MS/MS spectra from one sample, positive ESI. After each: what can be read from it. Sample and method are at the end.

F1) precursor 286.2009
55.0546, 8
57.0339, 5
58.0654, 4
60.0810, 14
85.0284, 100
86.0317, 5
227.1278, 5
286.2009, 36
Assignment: Level 3: CAR 8:1 | C15H27NO4 | [M+H]+. It comes off at 448 s.
Peak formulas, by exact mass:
- 286.2009 C15H28NO4+ precursor
- 227.1278 C12H19O4+ (loss of C3H9N)
- 85.0284 C4H5O2+
- 60.0810 C3H10N+
- 58.0654 C3H8N+
- 57.0339 C3H5O+
- 55.0546 C4H7+

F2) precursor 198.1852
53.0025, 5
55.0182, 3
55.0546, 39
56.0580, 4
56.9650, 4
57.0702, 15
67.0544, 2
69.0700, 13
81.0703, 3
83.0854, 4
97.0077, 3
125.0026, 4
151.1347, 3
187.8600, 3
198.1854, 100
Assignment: The ion is C12H24NO+. It comes off at 449 s.
Peak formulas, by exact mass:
- 198.1854 C12H24NO+ precursor
- 83.0854 C6H11+
- 81.0703 C6H9+
- 69.0700 C5H9+
- 67.0544 C5H7+
- 57.0702 C4H9+
- 55.0546 C4H7+
- 55.0182 C3H3O+
- 53.0025 C3HO+

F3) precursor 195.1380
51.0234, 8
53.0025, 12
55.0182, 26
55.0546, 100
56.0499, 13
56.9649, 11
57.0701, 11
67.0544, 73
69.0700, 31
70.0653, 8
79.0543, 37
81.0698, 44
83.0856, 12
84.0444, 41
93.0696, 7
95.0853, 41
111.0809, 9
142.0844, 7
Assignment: The ion is C12H19O2+. It comes off at 449 s.
Peak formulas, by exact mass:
- 111.0809 C7H11O+ (loss of C5H8O)
- 95.0853 C7H11+
- 93.0696 C7H9+
- 83.0856 C6H11+
- 81.0698 C6H9+
- 79.0543 C6H7+
- 69.0700 C5H9+
- 67.0544 C5H7+
- 57.0701 C4H9+
- 55.0546 C4H7+
- 55.0182 C3H3O+
- 53.0025 C3HO+
- 51.0234 C4H3+

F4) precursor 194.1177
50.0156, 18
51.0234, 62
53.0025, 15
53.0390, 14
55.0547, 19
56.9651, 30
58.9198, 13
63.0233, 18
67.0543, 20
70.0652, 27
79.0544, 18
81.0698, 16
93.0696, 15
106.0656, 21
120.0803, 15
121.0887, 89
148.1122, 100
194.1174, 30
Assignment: Ion C11H16NO2+, likely [M+H]+ of C11H15NO2; structure open. Likely class: Carboxylic acids and derivatives. It comes off at 482 s.
Peak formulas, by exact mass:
- 194.1174 C11H16NO2+ precursor
- 148.1122 C10H14N+ (loss of CH2O2)
- 121.0887 C8H11N+•
- 120.0803 C8H10N+ (loss of C3H6O2)
- 106.0656 C7H8N+ (loss of C4H8O2)
- 93.0696 C7H9+
- 81.0698 C6H9+
- 79.0544 C6H7+
- 70.0652 C4H8N+
- 67.0543 C5H7+
- 63.0233 C5H3+
- 55.0547 C4H7+
- 53.0390 C4H5+
- 53.0025 C3HO+
- 51.0234 C4H3+
- 50.0156 C4H2+•
Ranked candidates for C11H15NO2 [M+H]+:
- 2-(2,6-dimethylanilino)propanoic acid, Cc1cccc(C)c1NC(C)C(=O)O, p=0.11
- 2-(2,3-dimethylanilino)propanoic acid, Cc1cccc(NC(C)C(=O)O)c1C, p=0.04
- other, p=0.85

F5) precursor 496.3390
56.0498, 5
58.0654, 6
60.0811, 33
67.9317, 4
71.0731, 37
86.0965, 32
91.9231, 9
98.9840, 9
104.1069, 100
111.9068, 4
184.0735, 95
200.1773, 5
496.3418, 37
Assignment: Fragments are those of a lysophosphatidylcholine. Mass fits LPC 16:0, C24H50NO7P, as [M+H]+. It comes off at 493 s.
Peak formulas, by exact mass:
- 496.3418 C24H51NO7P+ precursor
- 184.0735 C5H15NO4P+
- 104.1069 C5H14NO+
- 98.9840 H4O4P+
- 86.0965 C5H12N+
- 60.0811 C3H10N+
- 58.0654 C3H8N+
- 56.0498 C3H6N+

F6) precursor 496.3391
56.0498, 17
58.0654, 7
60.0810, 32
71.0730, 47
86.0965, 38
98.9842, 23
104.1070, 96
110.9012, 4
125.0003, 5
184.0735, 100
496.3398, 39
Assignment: Level 3: LPC 16:0 | C24H50NO7P | [M+H]+. It comes off at 517 s.
Peak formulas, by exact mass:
- 496.3398 C24H51NO7P+ precursor
- 184.0735 C5H15NO4P+
- 125.0003 C2H6O4P+
- 104.1070 C5H14NO+
- 98.9842 H4O4P+
- 86.0965 C5H12N+
- 60.0810 C3H10N+
- 58.0654 C3H8N+
- 56.0498 C3H6N+

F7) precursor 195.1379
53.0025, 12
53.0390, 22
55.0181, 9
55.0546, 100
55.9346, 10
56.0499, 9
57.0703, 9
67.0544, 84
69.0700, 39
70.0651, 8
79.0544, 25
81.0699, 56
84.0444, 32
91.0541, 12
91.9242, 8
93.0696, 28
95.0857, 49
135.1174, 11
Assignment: The ion is C12H19O2+. It comes off at 525 s.
Peak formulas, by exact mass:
- 135.1174 C10H15+ (loss of C2H4O2)
- 95.0857 C7H11+
- 93.0696 C7H9+
- 91.0541 C7H7+
- 81.0699 C6H9+
- 79.0544 C6H7+
- 69.0700 C5H9+
- 67.0544 C5H7+
- 57.0703 C4H9+
- 55.0546 C4H7+
- 55.0181 C3H3O+
- 53.0390 C4H5+
- 53.0025 C3HO+

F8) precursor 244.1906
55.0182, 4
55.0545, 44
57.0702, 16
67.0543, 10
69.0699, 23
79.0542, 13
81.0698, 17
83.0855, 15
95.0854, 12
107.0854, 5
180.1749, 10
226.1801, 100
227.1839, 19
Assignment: Ion C13H26NO3+, likely [M+H]+ of C13H25NO3; structure open. Likely class: Fatty Acyls. It comes off at 534 s.
Peak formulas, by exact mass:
- 226.1801 C13H24NO2+ (loss of H2O)
- 180.1749 C12H22N+ (loss of CH2O2 + H2O)
- 107.0854 C8H11+
- 95.0854 C7H11+
- 83.0855 C6H11+
- 81.0698 C6H9+
- 79.0542 C6H7+
- 69.0699 C5H9+
- 67.0543 C5H7+
- 57.0702 C4H9+
- 55.0545 C4H7+
- 55.0182 C3H3O+

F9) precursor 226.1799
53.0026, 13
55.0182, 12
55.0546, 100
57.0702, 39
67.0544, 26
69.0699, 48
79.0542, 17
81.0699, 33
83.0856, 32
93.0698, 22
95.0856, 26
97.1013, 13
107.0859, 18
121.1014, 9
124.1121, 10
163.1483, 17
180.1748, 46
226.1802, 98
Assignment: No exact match. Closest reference: FA 13:1;O2 ([M+H-H2O]+ 227.1642), shifted by -0.9840 (+HN -O). That gives C13H24NO2+. Likely change: O replaced by NH (such as acid to amide). Treat the relationship as a lead only. May be an in-source fragment of F8. It comes off at 534 s.
Peak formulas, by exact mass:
- 226.1802 C13H24NO2+ precursor
- 180.1748 C12H22N+ (loss of CH2O2)
- 163.1483 C12H19+ (loss of CH5NO2)
- 124.1121 C8H14N+
- 121.1014 C9H13+
- 107.0859 C8H11+
- 97.1013 C7H13+
- 95.0856 C7H11+
- 93.0698 C7H9+
- 83.0856 C6H11+
- 81.0699 C6H9+
- 79.0542 C6H7+
- 69.0699 C5H9+
- 67.0544 C5H7+
- 57.0702 C4H9+
- 55.0546 C4H7+
- 55.0182 C3H3O+
- 53.0026 C3HO+

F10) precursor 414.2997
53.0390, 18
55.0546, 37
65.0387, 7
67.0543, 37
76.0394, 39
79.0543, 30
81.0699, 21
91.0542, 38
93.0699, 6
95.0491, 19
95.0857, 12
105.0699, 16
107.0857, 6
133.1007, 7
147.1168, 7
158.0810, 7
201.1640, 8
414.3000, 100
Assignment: The ion is C26H40NO3+. Likely class: Steroids and steroid derivatives. It comes off at 541 s.
Peak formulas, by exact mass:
- 414.3000 C26H40NO3+ precursor
- 201.1640 C15H21+
- 158.0810 C7H12NO3+
- 147.1168 C11H15+
- 133.1007 C10H13+
- 107.0857 C8H11+
- 105.0699 C8H9+
- 95.0857 C7H11+
- 95.0491 C6H7O+
- 93.0699 C7H9+
- 91.0542 C7H7+
- 81.0699 C6H9+
- 79.0543 C6H7+
- 76.0394 C2H6NO2+
- 67.0543 C5H7+
- 65.0387 C5H5+
- 55.0546 C4H7+
- 53.0390 C4H5+

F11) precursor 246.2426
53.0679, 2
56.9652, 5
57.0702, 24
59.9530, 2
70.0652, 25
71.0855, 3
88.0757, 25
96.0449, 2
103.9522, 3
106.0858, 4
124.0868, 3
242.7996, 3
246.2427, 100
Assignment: The ion is C14H32NO2+. It comes off at 546 s.
Peak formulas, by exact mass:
- 246.2427 C14H32NO2+ precursor
- 71.0855 C5H11+
- 57.0702 C4H9+

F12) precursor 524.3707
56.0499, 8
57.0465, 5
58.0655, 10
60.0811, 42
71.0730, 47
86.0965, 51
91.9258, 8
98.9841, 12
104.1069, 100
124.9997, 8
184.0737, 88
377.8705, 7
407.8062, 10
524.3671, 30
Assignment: Fragments are those of a lysophosphatidylcholine. Mass fits LPC 18:0, C26H54NO7P, as [M+H]+. It comes off at 557 s.
Peak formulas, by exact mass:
- 524.3671 C26H55NO7P+ precursor
- 184.0737 C5H15NO4P+
- 124.9997 C2H6O4P+
- 104.1069 C5H14NO+
- 98.9841 H4O4P+
- 86.0965 C5H12N+
- 60.0811 C3H10N+
- 58.0655 C3H8N+
- 56.0499 C3H6N+

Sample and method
Organism or sample type: Homo sapiens
Acquired on: Q Exactive
Material: plasma
Clinical group: first episode psychosis
Title: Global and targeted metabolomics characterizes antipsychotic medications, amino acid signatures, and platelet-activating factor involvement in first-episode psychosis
